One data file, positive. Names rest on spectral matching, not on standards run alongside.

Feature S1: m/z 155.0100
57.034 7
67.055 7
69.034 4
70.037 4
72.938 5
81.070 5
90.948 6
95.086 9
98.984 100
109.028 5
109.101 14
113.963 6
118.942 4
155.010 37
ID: Composition C3H8O5P+; not identified further. RT 143 s.
Chance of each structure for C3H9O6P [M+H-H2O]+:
  Glycerol 3-phosphate, O=P(O)(O)OCC(O)CO 0.30
  other 0.70
Peak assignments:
  57.034 = C3H5O+ (H3PO4 lost)
  98.984 = H4O4P+ (C3H4O lost)
  155.010 = C3H8O5P+ (precursor)

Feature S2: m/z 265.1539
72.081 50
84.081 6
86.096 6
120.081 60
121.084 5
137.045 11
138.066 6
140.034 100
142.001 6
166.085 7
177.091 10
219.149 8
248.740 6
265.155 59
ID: C14H21N2O3+; most likely C14H20N2O3 as [M+H]+. No structure assigned. Class: Carboxylic acids and derivatives. RT 144 s.
Chance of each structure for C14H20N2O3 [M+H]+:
  Valylphenylalanine, CC(C)C(N)C(=O)NC(Cc1ccccc1)C(=O)O 0.26
  CC(C)C(NC(=O)CNCc1ccccc1)C(=O)O 0.08
  other 0.66
Peak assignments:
  72.081 = C4H10N+
  84.081 = C5H10N+
  86.096 = C5H12N+
  120.081 = C8H10N+
  140.034 = C6H6NO3+
  166.085 = C9H12NO2+ (C5H9NO lost)
  177.091 = C11H13O2+ (C3H8N2O lost)
  219.149 = C13H19N2O+ (CH2O2 lost)
  265.155 = C14H21N2O3+ (precursor)

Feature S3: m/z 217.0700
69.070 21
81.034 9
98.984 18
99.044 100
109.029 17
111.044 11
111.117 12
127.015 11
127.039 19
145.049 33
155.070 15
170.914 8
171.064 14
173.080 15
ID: C9H13O6+; most likely C9H12O6 as [M+H]+. No structure assigned. RT 145 s.
Peak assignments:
  69.070 = C5H9+
  81.034 = C5H5O+
  99.044 = C5H7O2+
  109.029 = C6H5O2+
  111.044 = C6H7O2+
  127.039 = C6H7O3+ (C3H6O3 lost)
  145.049 = C6H9O4+ (C3H4O2 lost)
  155.070 = C8H11O3+ (CH2O3 lost)
  171.064 = C8H11O4+ (CH2O2 lost)
  173.080 = C8H13O4+ (CO2 lost)

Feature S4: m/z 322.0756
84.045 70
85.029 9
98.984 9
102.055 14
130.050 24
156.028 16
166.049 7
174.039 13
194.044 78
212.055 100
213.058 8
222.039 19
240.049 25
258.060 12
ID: C11H16NO10+; most likely C11H15NO10 as [M+H]+. No structure assigned. Class: Carboxylic acids and derivatives. RT 148 s.
Chance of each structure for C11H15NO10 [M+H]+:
  O=C(O)CCC(NC(=O)CC(O)(CC(=O)O)C(=O)O)C(=O)O 0.30
  O=C(O)CCC(NC(=O)C(O)(CC(=O)O)CC(=O)O)C(=O)O 0.23
  NC(CCC(=O)O)C(=O)OC(CC(=O)O)(CC(=O)O)C(=O)O 0.05
  other 0.42
Peak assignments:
  84.045 = C4H6NO+
  85.029 = C4H5O2+
  102.055 = C4H8NO2+
  130.050 = C5H8NO3+
  156.028 = C6H6NO4+
  166.049 = C8H8NO3+
  174.039 = C6H8NO5+
  194.044 = C9H8NO4+
  212.055 = C9H10NO5+
  222.039 = C10H8NO5+
  240.049 = C10H10NO6+ (CH6O4 lost)
  258.060 = C10H12NO7+ (CH2O2 + H2O lost)

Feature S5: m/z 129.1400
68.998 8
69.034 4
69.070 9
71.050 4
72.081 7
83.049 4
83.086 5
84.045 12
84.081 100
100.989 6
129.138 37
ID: C7H17N2+; most likely C7H16N2 as [M+H]+. No structure assigned. RT 149 s.
Peak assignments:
  69.070 = C5H9+ (C2H8N2 lost)
  72.081 = C4H10N+ (C3H7N lost)
  83.086 = C6H11+ (CH6N2 lost)
  84.081 = C5H10N+ (C2H7N lost)
  129.138 = C7H17N2+ (precursor)

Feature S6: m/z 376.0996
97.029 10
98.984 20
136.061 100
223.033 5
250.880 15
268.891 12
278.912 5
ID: C12H19N5O7P+; most likely C12H18N5O7P as [M+H]+. No structure assigned. Class: Purine nucleotides. RT 151 s.
Peak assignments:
  97.029 = C5H5O2+
  98.984 = H4O4P+
  136.061 = C5H6N5+

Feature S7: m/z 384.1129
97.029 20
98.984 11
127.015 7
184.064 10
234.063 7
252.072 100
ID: Formula C14H17N5O8, ion [M+H]+. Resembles S-N6-succinyladenosine (O=C(O)CC(Nc1ncnc2c1ncn2C1OC(CO)C(O)C1O)C(=O)O) but not peak for peak; possibly an isomer. (Purine nucleosides). RT 153 s.
Peak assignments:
  234.063 = C9H8N5O3+
  252.072 = C9H10N5O4+

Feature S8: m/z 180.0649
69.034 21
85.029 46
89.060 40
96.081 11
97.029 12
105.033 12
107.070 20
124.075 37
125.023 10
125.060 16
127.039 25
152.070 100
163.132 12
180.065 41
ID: Composition C9H10NO3+; not identified further. RT 154 s.
Peak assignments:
  69.034 = C4H5O+
  85.029 = C4H5O2+ (C5H5NO lost)
  96.081 = C6H10N+ (C3O3 lost)
  97.029 = C5H5O2+ (C4H5NO lost)
  105.033 = C7H5O+ (C2H5NO2 lost)
  124.075 = C7H10NO+ (C2O2 lost)
  125.023 = C6H5O3+ (C3H5N lost)
  125.060 = C7H9O2+ (C2HNO lost)
  127.039 = C6H7O3+ (C3H3N lost)
  152.070 = C8H10NO2+ (CO lost)
  180.065 = C9H10NO3+ (precursor)

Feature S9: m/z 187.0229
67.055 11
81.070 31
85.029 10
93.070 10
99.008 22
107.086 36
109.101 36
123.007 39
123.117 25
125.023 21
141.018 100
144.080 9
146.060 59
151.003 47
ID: C7H7O6+; most likely C7H6O6 as [M+H]+. No structure assigned. RT 156 s.
Peak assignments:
  85.029 = C4H5O2+
  99.008 = C4H3O3+ (C3H4O3 lost)
  125.023 = C6H5O3+ (CH2O3 lost)
  141.018 = C6H5O4+ (CH2O2 lost)

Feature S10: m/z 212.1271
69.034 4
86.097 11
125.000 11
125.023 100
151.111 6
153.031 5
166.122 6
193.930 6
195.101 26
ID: C11H18NO3+; most likely C11H17NO3 as [M+H]+. No structure assigned. RT 158 s.
Peak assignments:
  69.034 = C4H5O+
  86.097 = C5H12N+
  125.023 = C6H5O3+ (C5H13N lost)
  151.111 = C10H15O+ (CH3NO2 lost)
  166.122 = C10H16NO+ (CH2O2 lost)
  195.101 = C11H15O3+ (NH3 lost)

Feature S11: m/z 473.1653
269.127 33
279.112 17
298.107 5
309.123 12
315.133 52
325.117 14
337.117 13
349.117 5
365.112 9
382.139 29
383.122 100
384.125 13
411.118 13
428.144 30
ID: C22H25N4O8+; most likely C22H24N4O8 as [M+H]+. No structure assigned. Class: Carboxylic acids and derivatives. RT 161 s.
Chance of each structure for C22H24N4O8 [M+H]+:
  NC(=O)C(O)C1NC(=O)C(N)Cc2ccc(O)c(c2)Oc2cccc(c2)CC(C(=O)O)NC1=O 0.30
  NC(=O)C(O)C1N=C(O)C(N)Cc2ccc(O)c(c2)Oc2ccc(cc2)CC(C(=O)O)N=C1O 0.12
  other 0.58
Peak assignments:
  269.127 = C16H17N2O2+
  279.112 = C17H15N2O2+
  298.107 = C17H16NO4+
  309.123 = C18H17N2O3+
  315.133 = C17H19N2O4+
  325.117 = C18H17N2O4+
  337.117 = C19H17N2O4+
  349.117 = C20H17N2O4+
  365.112 = C20H17N2O5+
  382.139 = C20H20N3O5+ (C2H5NO3 lost)
  383.122 = C20H19N2O6+ (C2H6N2O2 lost)
  411.118 = C21H19N2O7+ (CH6N2O lost)
  428.144 = C21H22N3O7+ (CH3NO lost)

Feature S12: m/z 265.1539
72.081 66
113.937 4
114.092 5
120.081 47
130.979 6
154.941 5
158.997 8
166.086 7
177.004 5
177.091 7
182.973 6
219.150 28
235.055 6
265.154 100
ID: C14H21N2O3+; most likely C14H20N2O3 as [M+H]+. No structure assigned. Class: Carboxylic acids and derivatives. RT 165 s.
Chance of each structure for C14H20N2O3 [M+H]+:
  Valylphenylalanine, CC(C)C(N)C(=O)NC(Cc1ccccc1)C(=O)O 0.26
  3-phenyl-2-[[2-(propylamino)acetyl]amino]propanoic acid, CCCNCC(=O)NC(Cc1ccccc1)C(=O)O 0.03
  CCNC(C)C(=O)NC(Cc1ccccc1)C(=O)O 0.03
  other 0.68
Peak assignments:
  72.081 = C4H10N+
  114.092 = C6H12NO+
  120.081 = C8H10N+
  166.086 = C9H12NO2+ (C5H9NO lost)
  177.091 = C11H13O2+ (C3H8N2O lost)
  219.150 = C13H19N2O+ (CH2O2 lost)
  265.154 = C14H21N2O3+ (precursor)

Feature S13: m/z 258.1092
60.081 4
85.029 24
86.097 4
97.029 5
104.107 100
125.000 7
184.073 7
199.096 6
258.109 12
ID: Glycero-3-phosphocholine, C8H21NO6P, [M]+, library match (level 2). SMILES C[N+](C)(C)CCOP(=O)(O)OCC(O)CO. Class: Lipids and lipid-like molecules / Glycerophospholipids. RT 169 s.
Peak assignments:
  60.081 = C3H10N+
  86.097 = C5H12N+
  104.107 = C5H14NO+
  125.000 = C2H6O4P+
  184.073 = C5H15NO4P+ (C3H6O2 lost)
  258.109 = C8H21NO6P+ (precursor)

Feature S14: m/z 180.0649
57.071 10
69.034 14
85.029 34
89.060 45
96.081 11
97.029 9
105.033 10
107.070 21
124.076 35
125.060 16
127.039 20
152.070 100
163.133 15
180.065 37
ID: Composition C9H10NO3+; not identified further. RT 175 s.
Peak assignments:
  69.034 = C4H5O+
  85.029 = C4H5O2+ (C5H5NO lost)
  96.081 = C6H10N+ (C3O3 lost)
  97.029 = C5H5O2+ (C4H5NO lost)
  105.033 = C7H5O+ (C2H5NO2 lost)
  124.076 = C7H10NO+ (C2O2 lost)
  125.060 = C7H9O2+ (C2HNO lost)
  127.039 = C6H7O3+ (C3H3N lost)
  152.070 = C8H10NO2+ (CO lost)
  180.065 = C9H10NO3+ (precursor)

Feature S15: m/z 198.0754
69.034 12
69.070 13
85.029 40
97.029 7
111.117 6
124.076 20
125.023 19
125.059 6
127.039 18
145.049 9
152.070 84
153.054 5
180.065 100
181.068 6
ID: C9H12NO4+; most likely C9H11NO4 as [M+H]+. No structure assigned. RT 182 s.
Peak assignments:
  69.034 = C4H5O+
  69.070 = C5H9+
  85.029 = C4H5O2+
  97.029 = C5H5O2+
  124.076 = C7H10NO+ (C2H2O3 lost)
  125.023 = C6H5O3+ (C3H7NO lost)
  125.059 = C7H9O2+ (C2H3NO2 lost)
  127.039 = C6H7O3+ (C3H5NO lost)
  145.049 = C6H9O4+ (C3H3N lost)
  152.070 = C8H10NO2+ (CH2O2 lost)
  153.054 = C8H9O3+ (CH3NO lost)
  180.065 = C9H10NO3+ (H2O lost)

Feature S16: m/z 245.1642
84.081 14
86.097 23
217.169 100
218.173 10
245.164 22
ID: C15H21N2O+; most likely C15H20N2O as [M+H]+. No structure assigned. Class: Carboxylic acids and derivatives. RT 183 s.
Chance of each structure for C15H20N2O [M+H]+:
  Verruculotoxin, OC1=NC(Cc2ccccc2)CN2CCCCC12 0.27
  other 0.73
Peak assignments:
  84.081 = C5H10N+
  86.097 = C5H12N+
  217.169 = C14H21N2+ (CO lost)
  245.164 = C15H21N2O+ (precursor)

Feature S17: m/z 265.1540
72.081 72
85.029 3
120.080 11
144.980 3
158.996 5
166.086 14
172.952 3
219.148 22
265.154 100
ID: Tentative: Valylphenylalanine (C14H20N2O3, [M+H]+), CC(C)C(N)C(=O)NC(Cc1ccccc1)C(=O)O, or a close isomer. (Organic acids and derivatives > Carboxylic acids and derivatives). RT 186 s.
Peak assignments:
  72.081 = C4H10N+
  120.080 = C8H10N+
  166.086 = C9H12NO2+ (C5H9NO lost)
  219.148 = C13H19N2O+ (CH2O2 lost)
  265.154 = C14H21N2O3+ (precursor)

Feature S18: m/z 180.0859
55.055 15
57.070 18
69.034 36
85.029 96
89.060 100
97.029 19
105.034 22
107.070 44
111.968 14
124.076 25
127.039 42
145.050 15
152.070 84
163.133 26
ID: C6H14NO5+; most likely C6H10O5 as [M+NH4]+. No structure assigned. RT 196 s.
Chance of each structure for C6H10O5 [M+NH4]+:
  1,6-anhydro-b-glucose, OC1C2COC(O2)C(O)C1O 0.49
  3,6-anhydro-galactose, OC1OC2COC(C1O)C2O 0.08
  1,5-Anhydro-fructose, O=C1COC(CO)C(O)C1O 0.04
  other 0.39
Peak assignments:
  55.055 = C4H7+
  57.070 = C4H9+
  69.034 = C4H5O+
  85.029 = C4H5O2+ (C2H9NO3 lost)
  89.060 = C4H9O2+ (C2H5NO3 lost)
  97.029 = C5H5O2+ (CH9NO3 lost)
  107.070 = C4H11O3+ (C2H3NO2 lost)
  127.039 = C6H7O3+ (2 H2O + NH3 lost)
  145.050 = C6H9O4+ (H2O + NH3 lost)

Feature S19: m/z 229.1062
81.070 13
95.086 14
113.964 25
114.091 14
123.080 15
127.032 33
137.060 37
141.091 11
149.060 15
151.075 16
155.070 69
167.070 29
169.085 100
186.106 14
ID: C11H17O5+; most likely C11H16O5 as [M+H]+. No structure assigned. RT 202 s.
Peak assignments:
  81.070 = C6H9+
  95.086 = C7H11+
  123.080 = C8H11O+
  137.060 = C8H9O2+ (C3H8O3 lost)
  141.091 = C8H13O2+ (C3H4O3 lost)
  149.060 = C9H9O2+ (C2H8O3 lost)
  151.075 = C9H11O2+ (C2H6O3 lost)
  155.070 = C8H11O3+ (C3H6O2 lost)
  167.070 = C9H11O3+ (C2H6O2 lost)
  169.085 = C9H13O3+ (C2H4O2 lost)

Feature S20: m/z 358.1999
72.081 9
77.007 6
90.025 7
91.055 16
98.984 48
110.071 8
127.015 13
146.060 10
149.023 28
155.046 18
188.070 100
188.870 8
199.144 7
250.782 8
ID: Composition C21H28NO4+; not identified further. RT 205 s.
Peak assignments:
  72.081 = C4H10N+
  91.055 = C7H7+
  146.060 = C9H8NO+
  149.023 = C8H5O3+
  188.070 = C11H10NO2+

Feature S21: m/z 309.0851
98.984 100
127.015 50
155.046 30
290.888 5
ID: Composition C8H23O8P2+; not identified further. Class: Organic phosphoric acids and derivatives. RT 205 s.
Chance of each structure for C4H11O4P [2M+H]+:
  Diethyl hydrogen phosphate, CCOP(=O)(O)OCC 0.30
  other 0.70
Peak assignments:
  98.984 = H4O4P+
  127.015 = C2H8O4P+
  155.046 = C4H12O4P+

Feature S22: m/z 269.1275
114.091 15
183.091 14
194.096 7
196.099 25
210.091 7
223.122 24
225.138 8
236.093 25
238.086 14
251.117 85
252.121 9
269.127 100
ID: C16H17N2O2+; most likely C16H16N2O2 as [M+H]+. No structure assigned. RT 206 s.
Chance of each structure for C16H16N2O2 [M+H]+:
  Rugulovasine B, CNC1Cc2c[nH]c3cccc(c23)C12C=C(C)C(=O)O2 0.48
  CC1=CC2(O)c3cccc4[nH]cc(c34)CC2N(C)C1=O 0.17
  other 0.35
Peak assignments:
  114.091 = C6H12NO+
  183.091 = C12H11N2+ (C4H6O2 lost)
  194.096 = C14H12N+ (C2H5NO2 lost)
  196.099 = C13H12N2+•
  210.091 = C14H12NO+ (C2H5NO lost)
  223.122 = C15H15N2+ (CH2O2 lost)
  225.138 = C15H17N2+ (CO2 lost)
  236.093 = C15H12N2O+•
  238.086 = C15H12NO2+ (CH5N lost)
  251.117 = C16H15N2O+ (H2O lost)
  269.127 = C16H17N2O2+ (precursor)

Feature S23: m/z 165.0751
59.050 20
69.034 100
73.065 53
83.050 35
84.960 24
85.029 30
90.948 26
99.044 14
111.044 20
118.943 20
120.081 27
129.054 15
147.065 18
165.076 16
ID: C6H14O6, [M+H-H2O]+: Mannitol or an isomer (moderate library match). C(O)(CO)C(O)C(O)C(O)CO. RT 207 s.
Peak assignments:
  69.034 = C4H5O+ (C2H8O4 lost)
  83.050 = C5H7O+ (CH6O4 lost)
  85.029 = C4H5O2+ (C2H8O3 lost)
  99.044 = C5H7O2+ (CH6O3 lost)
  111.044 = C6H7O2+ (3 H2O lost)
  129.054 = C6H9O3+ (2 H2O lost)
  147.065 = C6H11O4+ (H2O lost)
  165.076 = C6H13O5+ (precursor)

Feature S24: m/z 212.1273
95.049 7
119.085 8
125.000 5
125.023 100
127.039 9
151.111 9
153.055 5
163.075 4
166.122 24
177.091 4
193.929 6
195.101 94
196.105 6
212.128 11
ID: Composition C11H18NO3+; not identified further. Class: Pyrans. RT 211 s.
Peak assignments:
  95.049 = C6H7O+
  119.085 = C9H11+ (C2H7NO3 lost)
  125.023 = C6H5O3+ (C5H13N lost)
  127.039 = C6H7O3+ (C5H11N lost)
  151.111 = C10H15O+ (CH3NO2 lost)
  153.055 = C8H9O3+ (C3H9N lost)
  163.075 = C10H11O2+ (CH7NO lost)
  166.122 = C10H16NO+ (CH2O2 lost)
  177.091 = C11H13O2+ (H2O + NH3 lost)
  195.101 = C11H15O3+ (NH3 lost)
  212.128 = C11H18NO3+ (precursor)

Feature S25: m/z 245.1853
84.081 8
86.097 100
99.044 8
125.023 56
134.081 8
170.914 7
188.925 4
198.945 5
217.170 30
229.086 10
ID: C12H25N2O3+; most likely C12H24N2O3 as [M+H]+. No structure assigned. RT 226 s.
Chance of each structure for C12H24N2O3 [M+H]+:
  Isoleucylisoleucine, CCC(C)C(N)C(=O)NC(C(=O)O)C(C)CC 0.06
  Leucylleucine, CC(C)CC(N)C(=O)NC(CC(C)C)C(=O)O 0.04
  other 0.90
Peak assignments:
  84.081 = C5H10N+
  86.097 = C5H12N+
  99.044 = C5H7O2+
  125.023 = C6H5O3+
  134.081 = C5H12NO3+

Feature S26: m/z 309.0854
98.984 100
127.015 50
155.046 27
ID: Composition C8H23O8P2+; not identified further. RT 227 s.
Chance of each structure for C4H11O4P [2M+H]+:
  Diethyl hydrogen phosphate, CCOP(=O)(O)OCC 0.30
  other 0.70
Peak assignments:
  98.984 = H4O4P+
  127.015 = C2H8O4P+
  155.046 = C4H12O4P+

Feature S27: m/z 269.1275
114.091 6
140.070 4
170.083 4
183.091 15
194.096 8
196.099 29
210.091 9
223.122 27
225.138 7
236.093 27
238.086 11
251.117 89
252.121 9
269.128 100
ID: C16H17N2O2+; most likely C16H16N2O2 as [M+H]+. No structure assigned. RT 227 s.
Chance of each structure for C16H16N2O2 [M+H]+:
  Rugulovasine B, CNC1Cc2c[nH]c3cccc(c23)C12C=C(C)C(=O)O2 0.48
  CC1=CC2(O)c3cccc4[nH]cc(c34)CC2N(C)C1=O 0.17
  other 0.35
Peak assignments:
  114.091 = C6H12NO+
  140.070 = C7H10NO2+
  183.091 = C12H11N2+ (C4H6O2 lost)
  194.096 = C14H12N+ (C2H5NO2 lost)
  196.099 = C13H12N2+•
  210.091 = C14H12NO+ (C2H5NO lost)
  223.122 = C15H15N2+ (CH2O2 lost)
  225.138 = C15H17N2+ (CO2 lost)
  236.093 = C15H12N2O+•
  238.086 = C15H12NO2+ (CH5N lost)
  251.117 = C16H15N2O+ (H2O lost)
  269.128 = C16H17N2O2+ (precursor)

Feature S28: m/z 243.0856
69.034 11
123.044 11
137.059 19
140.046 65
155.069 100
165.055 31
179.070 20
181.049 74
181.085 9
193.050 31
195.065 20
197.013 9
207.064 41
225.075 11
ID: C11H15O6+; most likely C11H14O6 as [M+H]+. No structure assigned. Class: Organooxygen compounds. RT 232 s.
Chance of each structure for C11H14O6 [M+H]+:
  2,3-dihydroxy-1-(4-hydroxy-3,5-dimethoxyphenyl)propan-1-one, COc1cc(C(=O)C(O)CO)cc(OC)c1O 0.48
  methyl 2-hydroxy-2-(4-hydroxy-3,5-dimethoxyphenyl)acetate, COC(=O)C(O)c1cc(OC)c(O)c(OC)c1 0.04
  other 0.48
Peak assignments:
  69.034 = C4H5O+
  123.044 = C7H7O2+
  137.059 = C8H9O2+
  140.046 = C7H8O3+•
  155.069 = C8H11O3+ (C3H4O3 lost)
  165.055 = C9H9O3+ (C2H6O3 lost)
  179.070 = C10H11O3+ (CH2O2 + H2O lost)
  181.049 = C9H9O4+ (C2H6O2 lost)
  181.085 = C10H13O3+ (CH2O3 lost)
  193.050 = C10H9O4+ (CH6O2 lost)
  195.065 = C10H11O4+ (CH4O2 lost)
  207.064 = C11H11O4+ (2 H2O lost)
  225.075 = C11H13O5+ (H2O lost)

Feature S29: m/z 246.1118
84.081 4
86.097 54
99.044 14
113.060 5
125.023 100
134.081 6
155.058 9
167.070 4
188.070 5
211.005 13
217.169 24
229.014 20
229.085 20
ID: Composition C14H16NO3+; not identified further. Class: Kavalactones. RT 234 s.
Peak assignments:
  84.081 = C5H10N+
  99.044 = C5H7O2+
  113.060 = C6H9O2+
  125.023 = C6H5O3+
  167.070 = C9H11O3+ (C5H5N lost)
  188.070 = C11H10NO2+ (C3H6O lost)
  229.085 = C14H13O3+ (NH3 lost)

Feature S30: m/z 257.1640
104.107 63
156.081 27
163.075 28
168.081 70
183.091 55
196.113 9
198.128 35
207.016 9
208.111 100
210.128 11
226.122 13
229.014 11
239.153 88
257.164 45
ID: [M+H]+ of C16H20N2O. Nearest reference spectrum Chanoclavine-I, CNC1Cc2c[nH]c3cccc(c23)C1C=C(C)CO; the fit is partial, so an isomer is as likely. RT 237 s.
Peak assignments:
  156.081 = C11H10N+
  168.081 = C12H10N+ (C4H11NO lost)
  183.091 = C12H11N2+ (C4H10O lost)
  198.128 = C14H16N+ (C2H5NO lost)
  208.111 = C15H14N+ (CH7NO lost)
  226.122 = C15H16NO+ (CH5N lost)
  239.153 = C16H19N2+ (H2O lost)
  257.164 = C16H21N2O+ (precursor)

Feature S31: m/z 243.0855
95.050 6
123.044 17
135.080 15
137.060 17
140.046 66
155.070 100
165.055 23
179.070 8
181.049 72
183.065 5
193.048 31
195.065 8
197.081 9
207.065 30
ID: C11H15O6+; most likely C11H14O6 as [M+H]+. No structure assigned. Class: Organooxygen compounds. RT 254 s.
Chance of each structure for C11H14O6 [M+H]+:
  2,3-dihydroxy-1-(4-hydroxy-3,5-dimethoxyphenyl)propan-1-one, COc1cc(C(=O)C(O)CO)cc(OC)c1O 0.48
  methyl 2-hydroxy-2-(4-hydroxy-3,5-dimethoxyphenyl)acetate, COC(=O)C(O)c1cc(OC)c(O)c(OC)c1 0.04
  other 0.48
Peak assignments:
  95.050 = C6H7O+
  123.044 = C7H7O2+
  135.080 = C9H11O+
  137.060 = C8H9O2+
  140.046 = C7H8O3+•
  155.070 = C8H11O3+ (C3H4O3 lost)
  165.055 = C9H9O3+ (C2H6O3 lost)
  179.070 = C10H11O3+ (CH2O2 + H2O lost)
  181.049 = C9H9O4+ (C2H6O2 lost)
  183.065 = C9H11O4+ (C2H4O2 lost)
  195.065 = C10H11O4+ (CH4O2 lost)
  197.081 = C10H13O4+ (CH2O2 lost)
  207.065 = C11H11O4+ (2 H2O lost)

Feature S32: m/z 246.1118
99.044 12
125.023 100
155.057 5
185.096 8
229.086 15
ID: Composition C14H16NO3+; not identified further. RT 266 s.
Peak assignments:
  99.044 = C5H7O2+
  125.023 = C6H5O3+
  185.096 = C13H13O+ (CH3NO2 lost)
  229.086 = C14H13O3+ (NH3 lost)

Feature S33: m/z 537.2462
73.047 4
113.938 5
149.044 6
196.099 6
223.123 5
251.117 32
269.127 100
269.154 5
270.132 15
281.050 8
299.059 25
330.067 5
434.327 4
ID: Composition C32H33N4O4+; not identified further. RT 305 s.
Peak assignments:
  223.123 = C15H15N2+
  251.117 = C16H15N2O+
  269.127 = C16H17N2O2+
  269.154 = C18H21O2+

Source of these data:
Listed for the study as a whole: Bacteria, Fungi
Acquired on: Q Exactive Plus
Preparation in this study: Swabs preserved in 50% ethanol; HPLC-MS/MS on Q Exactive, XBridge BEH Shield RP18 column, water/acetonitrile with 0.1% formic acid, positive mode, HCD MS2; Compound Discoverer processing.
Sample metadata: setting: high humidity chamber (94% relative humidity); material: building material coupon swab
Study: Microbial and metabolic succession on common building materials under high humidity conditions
